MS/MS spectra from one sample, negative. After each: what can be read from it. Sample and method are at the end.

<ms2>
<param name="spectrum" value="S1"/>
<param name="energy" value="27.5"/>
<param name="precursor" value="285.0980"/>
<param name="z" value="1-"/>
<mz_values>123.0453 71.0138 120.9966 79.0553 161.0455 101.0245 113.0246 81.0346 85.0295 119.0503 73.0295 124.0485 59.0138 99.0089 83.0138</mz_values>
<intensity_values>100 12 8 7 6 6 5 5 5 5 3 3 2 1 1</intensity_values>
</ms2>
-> Ion C13H17O7-, likely [M-H]- of C13H18O7; structure open.
Candidates for C13H18O7 [M-H]-, with the chance of each: 0.04 OCC1OC(OCc2cccc(O)c2)C(O)C(O)C1O | 0.04 Gastrodin, OCc1ccc(OC2OC(CO)C(O)C(O)C2O)cc1 | 0.03 OCc1cccc(OC2C(O)OC(CO)C(O)C2O)c1 | 0.89 not listed
Peak assignments: 71.0138 C3H3O2- | 79.0553 C6H7- | 81.0346 C5H5O- | 85.0295 C4H5O2- | 101.0245 C4H5O3- | 113.0246 C5H5O3- | 119.0503 C8H7O- | 123.0453 C7H7O2- | 161.0455 C6H9O5-

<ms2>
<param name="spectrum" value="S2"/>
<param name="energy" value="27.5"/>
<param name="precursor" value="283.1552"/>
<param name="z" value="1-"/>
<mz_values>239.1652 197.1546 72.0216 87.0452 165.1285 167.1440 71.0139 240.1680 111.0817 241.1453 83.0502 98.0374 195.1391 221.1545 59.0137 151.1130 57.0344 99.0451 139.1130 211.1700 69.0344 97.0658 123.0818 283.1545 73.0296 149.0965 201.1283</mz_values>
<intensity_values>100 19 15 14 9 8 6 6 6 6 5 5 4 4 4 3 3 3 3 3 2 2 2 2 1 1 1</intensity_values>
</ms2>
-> Ion C15H23O5-, likely [M-H]- of C15H24O5; structure open.
Peak assignments: 71.0139 C3H3O2- | 83.0502 C5H7O- | 87.0452 C4H7O2- | 111.0817 C7H11O- | 165.1285 C11H17O- | 167.1440 C11H19O- | 195.1391 C12H19O2- | 197.1546 C12H21O2- | 221.1545 C14H21O2- | 239.1652 C14H23O3- | 241.1453 C13H21O4- | 283.1545 C15H23O5- (precursor)

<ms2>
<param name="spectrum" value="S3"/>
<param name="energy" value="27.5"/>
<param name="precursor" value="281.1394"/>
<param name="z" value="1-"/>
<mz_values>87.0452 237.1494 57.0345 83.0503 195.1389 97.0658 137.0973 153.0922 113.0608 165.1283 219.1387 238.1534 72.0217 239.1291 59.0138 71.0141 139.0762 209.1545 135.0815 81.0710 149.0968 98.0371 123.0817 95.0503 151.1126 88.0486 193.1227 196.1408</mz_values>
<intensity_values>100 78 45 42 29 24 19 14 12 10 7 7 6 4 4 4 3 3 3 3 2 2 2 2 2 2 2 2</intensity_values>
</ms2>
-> Ion C15H21O5-, likely [M-H]- of C15H22O5; structure open.
Peak assignments: 57.0345 C3H5O- | 83.0503 C5H7O- | 87.0452 C4H7O2- | 97.0658 C6H9O- | 113.0608 C6H9O2- | 137.0973 C9H13O- | 153.0922 C9H13O2- | 165.1283 C11H17O- | 195.1389 C12H19O2- | 219.1387 C14H19O2- | 237.1494 C14H21O3- | 239.1291 C13H19O4-

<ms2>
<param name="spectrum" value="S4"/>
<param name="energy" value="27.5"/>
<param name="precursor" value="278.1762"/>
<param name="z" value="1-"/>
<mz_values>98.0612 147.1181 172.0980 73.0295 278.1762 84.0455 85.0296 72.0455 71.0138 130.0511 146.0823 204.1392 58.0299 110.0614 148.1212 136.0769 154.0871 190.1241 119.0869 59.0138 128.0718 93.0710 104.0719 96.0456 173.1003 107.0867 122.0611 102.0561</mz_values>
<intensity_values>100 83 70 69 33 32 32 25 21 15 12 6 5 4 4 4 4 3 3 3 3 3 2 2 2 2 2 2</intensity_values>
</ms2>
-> Ion C16H24NO3-, likely [M-H]- of C16H25NO3; structure open.
Candidates for C16H25NO3 [M-H]-, with the chance of each: 0.11 CC=CC=CC=CCCC=CC(=O)NCC(C)(O)CO | 0.89 not listed
Peak assignments: 58.0299 C2H4NO- | 71.0138 C3H3O2- | 72.0455 C3H6NO- | 73.0295 C3H5O2- | 84.0455 C4H6NO- | 85.0296 C4H5O2- | 98.0612 C5H8NO- | 110.0614 C6H8NO- | 130.0511 C5H8NO3- | 146.0823 C6H12NO3- | 147.1181 C11H15- | 172.0980 C8H14NO3- | 204.1392 C13H18NO- | 278.1762 C16H24NO3- (precursor)

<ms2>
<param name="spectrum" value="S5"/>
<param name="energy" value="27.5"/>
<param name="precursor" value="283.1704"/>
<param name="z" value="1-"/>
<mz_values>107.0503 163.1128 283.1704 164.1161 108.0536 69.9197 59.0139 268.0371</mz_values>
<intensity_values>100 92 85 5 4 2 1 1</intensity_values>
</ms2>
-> Ion C19H23O2-, likely [M-H]- of C19H24O2; structure open. Likely class: Benzene and substituted derivatives.
Candidates for C19H24O2 [M-H]-, with the chance of each: 0.39 Cc1ccc(O)c(Cc2cc(C)cc(C(C)(C)C)c2O)c1 | 0.03 3-butyl-2-[(2-hydroxy-5-methylphenyl)methyl]-4-methylphenol, CCCCc1c(C)ccc(O)c1Cc1cc(C)ccc1O | 0.58 not listed
Peak assignments: 107.0503 C7H7O- | 163.1128 C11H15O- | 283.1704 C19H23O2- (precursor)

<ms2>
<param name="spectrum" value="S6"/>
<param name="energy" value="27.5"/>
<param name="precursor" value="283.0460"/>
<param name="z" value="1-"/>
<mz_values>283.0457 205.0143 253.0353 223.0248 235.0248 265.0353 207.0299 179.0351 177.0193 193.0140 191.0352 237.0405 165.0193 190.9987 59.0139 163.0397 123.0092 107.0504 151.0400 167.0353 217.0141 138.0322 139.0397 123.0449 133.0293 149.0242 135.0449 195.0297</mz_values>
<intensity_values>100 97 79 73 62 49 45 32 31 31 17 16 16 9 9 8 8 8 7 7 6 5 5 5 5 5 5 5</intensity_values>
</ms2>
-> Composition C12H11O8-; not identified further.
Peak assignments: 59.0139 C2H3O2- | 107.0504 C7H7O- | 123.0449 C7H7O2- | 133.0293 C8H5O2- | 135.0449 C8H7O2- | 139.0397 C7H7O3- | 149.0242 C8H5O3- | 151.0400 C8H7O3- | 163.0397 C9H7O3- | 165.0193 C8H5O4- | 167.0353 C8H7O4- | 177.0193 C9H5O4- | 179.0351 C9H7O4- | 191.0352 C10H7O4- | 193.0140 C9H5O5- | 195.0297 C9H7O5- | 207.0299 C10H7O5- | 223.0248 C10H7O6- | 235.0248 C11H7O6- | 237.0405 C11H9O6- | 253.0353 C11H9O7- | 265.0353 C12H9O7- | 283.0457 C12H11O8- (precursor)

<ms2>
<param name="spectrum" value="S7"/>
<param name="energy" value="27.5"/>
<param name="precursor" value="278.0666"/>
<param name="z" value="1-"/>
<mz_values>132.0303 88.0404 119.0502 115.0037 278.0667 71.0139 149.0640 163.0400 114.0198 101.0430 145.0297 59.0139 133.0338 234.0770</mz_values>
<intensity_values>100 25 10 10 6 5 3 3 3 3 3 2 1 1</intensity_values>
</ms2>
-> Ion C13H12NO6-, likely [M-H]- of C13H13NO6; structure open. Likely class: Carboxylic acids and derivatives.
Candidates for C13H13NO6 [M-H]-, with the chance of each: 0.48 N-Coumaroyl-aspartic acid, O=C(O)CC(NC(=O)C=Cc1ccc(O)cc1)C(=O)O | 0.52 not listed
Peak assignments: 71.0139 C3H3O2- | 88.0404 C3H6NO2- | 115.0037 C4H3O4- | 119.0502 C8H7O- | 132.0303 C4H6NO4- | 278.0667 C13H12NO6- (precursor)

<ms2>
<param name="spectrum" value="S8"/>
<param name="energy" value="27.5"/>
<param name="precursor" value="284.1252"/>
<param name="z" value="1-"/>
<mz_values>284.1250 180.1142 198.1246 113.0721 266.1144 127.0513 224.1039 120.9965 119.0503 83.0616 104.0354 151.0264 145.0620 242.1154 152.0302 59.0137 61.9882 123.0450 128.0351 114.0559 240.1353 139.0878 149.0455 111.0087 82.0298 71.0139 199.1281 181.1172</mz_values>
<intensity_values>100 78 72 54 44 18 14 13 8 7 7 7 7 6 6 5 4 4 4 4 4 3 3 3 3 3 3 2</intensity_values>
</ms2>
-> Composition C12H18N3O5-; not identified further. Likely class: Carboxylic acids and derivatives.
Peak assignments: 59.0137 C2H3O2- | 83.0616 C4H7N2- | 104.0354 C3H6NO3- | 111.0087 C5H3O3- | 113.0721 C5H9N2O- | 114.0559 C5H8NO2- | 119.0503 C8H7O- | 123.0450 C7H7O2- | 127.0513 C5H7N2O2- | 128.0351 C5H6NO3- | 139.0878 C7H11N2O- | 145.0620 C5H9N2O3- | 149.0455 C5H9O5- | 180.1142 C9H14N3O- | 198.1246 C9H16N3O2- | 224.1039 C10H14N3O3- | 240.1353 C11H18N3O3- | 242.1154 C10H16N3O4- | 266.1144 C12H16N3O4- | 284.1250 C12H18N3O5- (precursor)

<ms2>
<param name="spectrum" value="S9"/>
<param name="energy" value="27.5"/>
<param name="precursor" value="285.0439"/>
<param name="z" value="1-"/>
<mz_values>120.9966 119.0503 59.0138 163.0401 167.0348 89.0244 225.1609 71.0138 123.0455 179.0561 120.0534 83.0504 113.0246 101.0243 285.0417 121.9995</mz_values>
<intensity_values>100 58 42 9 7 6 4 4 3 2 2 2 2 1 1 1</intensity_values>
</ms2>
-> Composition C12H13O6S-; not identified further. Likely class: Phenylpropanoic acids.
Peak assignments: 59.0138 C2H3O2- | 71.0138 C3H3O2- | 89.0244 C3H5O3- | 119.0503 C8H7O- | 120.9966 C3H5O3S- | 163.0401 C9H7O3- | 167.0348 C8H7O4- | 285.0417 C12H13O6S- (precursor)

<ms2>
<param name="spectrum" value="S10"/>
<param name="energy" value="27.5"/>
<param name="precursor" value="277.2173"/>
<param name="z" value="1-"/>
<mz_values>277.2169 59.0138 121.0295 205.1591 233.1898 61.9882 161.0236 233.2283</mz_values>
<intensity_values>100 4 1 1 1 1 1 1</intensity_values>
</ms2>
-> Composition C18H29O2-; not identified further. Likely class: Fatty Acyls.
Peak assignments: 59.0138 C2H3O2- | 121.0295 C7H5O2- | 233.2283 C17H29- | 277.2169 C18H29O2- (precursor)

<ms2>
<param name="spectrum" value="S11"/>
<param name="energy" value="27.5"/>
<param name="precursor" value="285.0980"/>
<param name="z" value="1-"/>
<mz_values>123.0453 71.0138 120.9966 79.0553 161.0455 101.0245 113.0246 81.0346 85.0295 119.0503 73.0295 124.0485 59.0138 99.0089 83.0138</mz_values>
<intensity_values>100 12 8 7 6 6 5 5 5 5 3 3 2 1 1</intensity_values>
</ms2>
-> Ion C13H17O7-, likely [M-H]- of C13H18O7; structure open.
Candidates for C13H18O7 [M-H]-, with the chance of each: 0.04 OCC1OC(OCc2cccc(O)c2)C(O)C(O)C1O | 0.04 Gastrodin, OCc1ccc(OC2OC(CO)C(O)C(O)C2O)cc1 | 0.03 OCc1cccc(OC2C(O)OC(CO)C(O)C2O)c1 | 0.89 not listed
Peak assignments: 71.0138 C3H3O2- | 79.0553 C6H7- | 81.0346 C5H5O- | 85.0295 C4H5O2- | 101.0245 C4H5O3- | 113.0246 C5H5O3- | 119.0503 C8H7O- | 123.0453 C7H7O2- | 161.0455 C6H9O5-

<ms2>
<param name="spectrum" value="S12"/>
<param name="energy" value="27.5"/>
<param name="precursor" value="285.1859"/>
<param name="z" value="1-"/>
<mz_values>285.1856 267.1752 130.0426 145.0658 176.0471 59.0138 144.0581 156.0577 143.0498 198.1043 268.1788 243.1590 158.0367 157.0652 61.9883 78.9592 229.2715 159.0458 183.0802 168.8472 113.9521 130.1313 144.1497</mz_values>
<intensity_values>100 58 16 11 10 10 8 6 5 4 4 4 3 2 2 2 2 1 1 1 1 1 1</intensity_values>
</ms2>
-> Ion C19H25O2-, likely [M-H]- of C19H26O2; structure open.
Candidates for C19H26O2 [M-H]-, with the chance of each: 0.10 CC(C)=CCCC(C)=CCc1cc(C=CCO)ccc1O (in silico) | 0.90 not listed
Peak assignments: 59.0138 C2H3O2- | 130.0426 C9H6O-• | 143.0498 C10H7O- | 144.0581 C10H8O-• | 145.0658 C10H9O- | 267.1752 C19H23O- | 285.1856 C19H25O2- (precursor)

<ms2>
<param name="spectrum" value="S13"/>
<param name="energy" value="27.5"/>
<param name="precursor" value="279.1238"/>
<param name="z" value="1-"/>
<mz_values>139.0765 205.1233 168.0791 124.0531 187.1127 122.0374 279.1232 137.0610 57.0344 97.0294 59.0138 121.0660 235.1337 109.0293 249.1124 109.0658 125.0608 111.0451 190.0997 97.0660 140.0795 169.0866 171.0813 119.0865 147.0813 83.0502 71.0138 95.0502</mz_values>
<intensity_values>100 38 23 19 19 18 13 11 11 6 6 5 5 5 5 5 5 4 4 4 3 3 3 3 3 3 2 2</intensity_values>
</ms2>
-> Ion C15H19O5-, likely [M-H]- of C15H20O5; structure open.
Candidates for C15H20O5 [M-H]-, with the chance of each: 0.27 Phaseic acid, CC(C=CC1(O)C2(C)COC1(C)CC(=O)C2)=CC(=O)O | 0.04 CC(C=CC12OCC1(O)CC(=O)CC2(C)C)=CC(=O)O | 0.69 not listed
Peak assignments: 57.0344 C3H5O- | 59.0138 C2H3O2- | 97.0294 C5H5O2- | 109.0293 C6H5O2- | 109.0658 C7H9O- | 111.0451 C6H7O2- | 121.0660 C8H9O- | 122.0374 C7H6O2-• | 124.0531 C7H8O2-• | 125.0608 C7H9O2- | 137.0610 C8H9O2- | 139.0765 C8H11O2- | 168.0791 C9H12O3-• | 187.1127 C13H15O- | 205.1233 C13H17O2- | 235.1337 C14H19O3- | 279.1232 C15H19O5- (precursor)

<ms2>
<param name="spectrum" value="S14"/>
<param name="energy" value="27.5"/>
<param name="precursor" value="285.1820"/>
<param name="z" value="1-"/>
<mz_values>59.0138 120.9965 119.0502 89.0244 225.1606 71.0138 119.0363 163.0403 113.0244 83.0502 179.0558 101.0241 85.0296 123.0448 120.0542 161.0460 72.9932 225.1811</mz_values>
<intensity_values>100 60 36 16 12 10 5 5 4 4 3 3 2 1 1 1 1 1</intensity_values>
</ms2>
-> Composition C14H25N2O4-; not identified further.
Candidates for C12H22N2O2 [M+CH3COO]-, with the chance of each: 0.22 1,8-diazacyclotetradecane-2,7-dione, O=C1CCCCC(=O)NCCCCCCN1 | 0.78 not listed
Peak assignments: 59.0138 C2H3O2- | 71.0138 C3H3O2- | 89.0244 C3H5O3- | 113.0244 C5H5O3- | 119.0363 C4H7O4- | 119.0502 C8H7O- | 225.1606 C12H21N2O2-

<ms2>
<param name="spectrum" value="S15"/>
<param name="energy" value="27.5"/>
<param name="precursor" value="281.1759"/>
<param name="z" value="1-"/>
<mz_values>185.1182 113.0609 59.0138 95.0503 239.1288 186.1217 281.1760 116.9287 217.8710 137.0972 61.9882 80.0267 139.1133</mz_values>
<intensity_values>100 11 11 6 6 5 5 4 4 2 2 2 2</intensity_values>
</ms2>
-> Ion C16H25O4-, likely [M-H]- of C16H26O4; structure open. Likely class: Fatty Acyls.
Peak assignments: 59.0138 C2H3O2- | 95.0503 C6H7O- | 113.0609 C6H9O2- | 185.1182 C10H17O3- | 239.1288 C13H19O4- | 281.1760 C16H25O4- (precursor)

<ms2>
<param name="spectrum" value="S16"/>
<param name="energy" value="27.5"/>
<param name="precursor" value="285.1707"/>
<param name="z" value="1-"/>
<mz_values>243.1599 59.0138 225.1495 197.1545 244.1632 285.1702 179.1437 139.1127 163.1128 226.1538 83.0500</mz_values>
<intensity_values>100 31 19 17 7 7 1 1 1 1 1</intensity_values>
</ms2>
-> Composition C15H25O5-; not identified further. Likely class: Prenol lipids.
Peak assignments: 59.0138 C2H3O2- | 197.1545 C12H21O2- | 225.1495 C13H21O3- | 243.1599 C13H23O4- | 285.1702 C15H25O5- (precursor)

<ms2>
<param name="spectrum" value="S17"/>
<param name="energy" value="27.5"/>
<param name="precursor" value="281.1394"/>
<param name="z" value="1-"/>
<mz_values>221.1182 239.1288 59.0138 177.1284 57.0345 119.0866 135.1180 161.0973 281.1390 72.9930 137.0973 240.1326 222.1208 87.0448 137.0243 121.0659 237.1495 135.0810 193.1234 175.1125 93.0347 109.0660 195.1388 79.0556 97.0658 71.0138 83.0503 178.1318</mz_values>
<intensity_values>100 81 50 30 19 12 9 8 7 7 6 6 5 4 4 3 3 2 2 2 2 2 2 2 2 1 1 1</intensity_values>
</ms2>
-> Composition C15H21O5-; not identified further.
Peak assignments: 57.0345 C3H5O- | 59.0138 C2H3O2- | 72.9930 C2HO3- | 119.0866 C9H11- | 135.1180 C10H15- | 137.0973 C9H13O- | 161.0973 C11H13O- | 177.1284 C12H17O- | 221.1182 C13H17O3- | 239.1288 C13H19O4- | 281.1390 C15H21O5- (precursor)

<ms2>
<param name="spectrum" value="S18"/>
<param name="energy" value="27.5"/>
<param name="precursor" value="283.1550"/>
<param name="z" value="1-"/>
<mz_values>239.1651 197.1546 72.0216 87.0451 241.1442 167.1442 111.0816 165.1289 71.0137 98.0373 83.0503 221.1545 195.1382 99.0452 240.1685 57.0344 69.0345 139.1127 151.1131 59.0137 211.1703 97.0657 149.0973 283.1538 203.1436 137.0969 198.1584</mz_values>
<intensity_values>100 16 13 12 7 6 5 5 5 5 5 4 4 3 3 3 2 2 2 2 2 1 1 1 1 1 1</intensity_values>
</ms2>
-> Ion C15H23O5-, likely [M-H]- of C15H24O5; structure open.
Peak assignments: 71.0137 C3H3O2- | 83.0503 C5H7O- | 87.0451 C4H7O2- | 111.0816 C7H11O- | 165.1289 C11H17O- | 167.1442 C11H19O- | 197.1546 C12H21O2- | 221.1545 C14H21O2- | 239.1651 C14H23O3- | 241.1442 C13H21O4- | 283.1538 C15H23O5- (precursor)

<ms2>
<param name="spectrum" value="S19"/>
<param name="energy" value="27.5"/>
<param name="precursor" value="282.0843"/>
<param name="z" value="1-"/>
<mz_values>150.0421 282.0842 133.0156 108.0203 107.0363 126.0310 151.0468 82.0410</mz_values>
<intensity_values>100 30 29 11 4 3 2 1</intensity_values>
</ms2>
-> Putatively Guanosine (C10H13N5O5, [M-H]-): Nc1nc(=O)c2ncn(C3OC(CO)C(O)C3O)c2[nH]1.
Peak assignments: 82.0410 C3H4N3- | 107.0363 C4H3N4- | 108.0203 C4H2N3O- | 126.0310 C4H4N3O2- | 150.0421 C5H4N5O- from *n1cnc2c(=O)nc(N)[nH]c21 | 282.0842 C10H12N5O5- (precursor)

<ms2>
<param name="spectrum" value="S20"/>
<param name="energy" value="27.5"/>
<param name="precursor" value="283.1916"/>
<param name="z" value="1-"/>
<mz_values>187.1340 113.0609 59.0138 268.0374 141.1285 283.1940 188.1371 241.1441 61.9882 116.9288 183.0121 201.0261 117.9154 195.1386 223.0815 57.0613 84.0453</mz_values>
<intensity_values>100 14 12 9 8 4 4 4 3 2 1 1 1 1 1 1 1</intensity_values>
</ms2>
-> Composition C16H27O4-; not identified further.
Peak assignments: 59.0138 C2H3O2- | 113.0609 C6H9O2- | 141.1285 C9H17O- | 187.1340 C10H19O3- | 283.1940 C16H27O4- (precursor)

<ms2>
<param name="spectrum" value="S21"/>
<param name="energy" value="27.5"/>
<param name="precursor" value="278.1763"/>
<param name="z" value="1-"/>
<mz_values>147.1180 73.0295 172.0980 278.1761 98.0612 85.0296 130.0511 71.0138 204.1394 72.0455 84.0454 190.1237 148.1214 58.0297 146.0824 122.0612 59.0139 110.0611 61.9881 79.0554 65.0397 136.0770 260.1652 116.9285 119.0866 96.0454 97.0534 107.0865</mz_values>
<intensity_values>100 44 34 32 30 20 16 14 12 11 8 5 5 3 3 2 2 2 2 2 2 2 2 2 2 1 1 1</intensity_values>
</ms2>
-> Composition C16H24NO3-; not identified further.
Peak assignments: 71.0138 C3H3O2- | 72.0455 C3H6NO- | 73.0295 C3H5O2- | 84.0454 C4H6NO- | 85.0296 C4H5O2- | 98.0612 C5H8NO- | 130.0511 C5H8NO3- | 147.1180 C11H15- | 172.0980 C8H14NO3- | 190.1237 C12H16NO- | 204.1394 C13H18NO- | 278.1761 C16H24NO3- (precursor)

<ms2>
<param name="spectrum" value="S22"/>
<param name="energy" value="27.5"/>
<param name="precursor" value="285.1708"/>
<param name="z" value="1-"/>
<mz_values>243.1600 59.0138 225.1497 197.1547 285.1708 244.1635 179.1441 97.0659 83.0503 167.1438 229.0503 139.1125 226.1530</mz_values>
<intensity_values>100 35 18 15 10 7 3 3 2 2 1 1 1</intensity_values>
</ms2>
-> Composition C15H25O5-; not identified further. Likely class: Prenol lipids.
Peak assignments: 59.0138 C2H3O2- | 197.1547 C12H21O2- | 225.1497 C13H21O3- | 243.1600 C13H23O4- | 285.1708 C15H25O5- (precursor)

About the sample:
Study organism: Zanthoxylum armatum
Instrument: Q Exactive
Data set: Reference metabolome of Zanthoxylum armatum, several tissues, redundant spectra removed
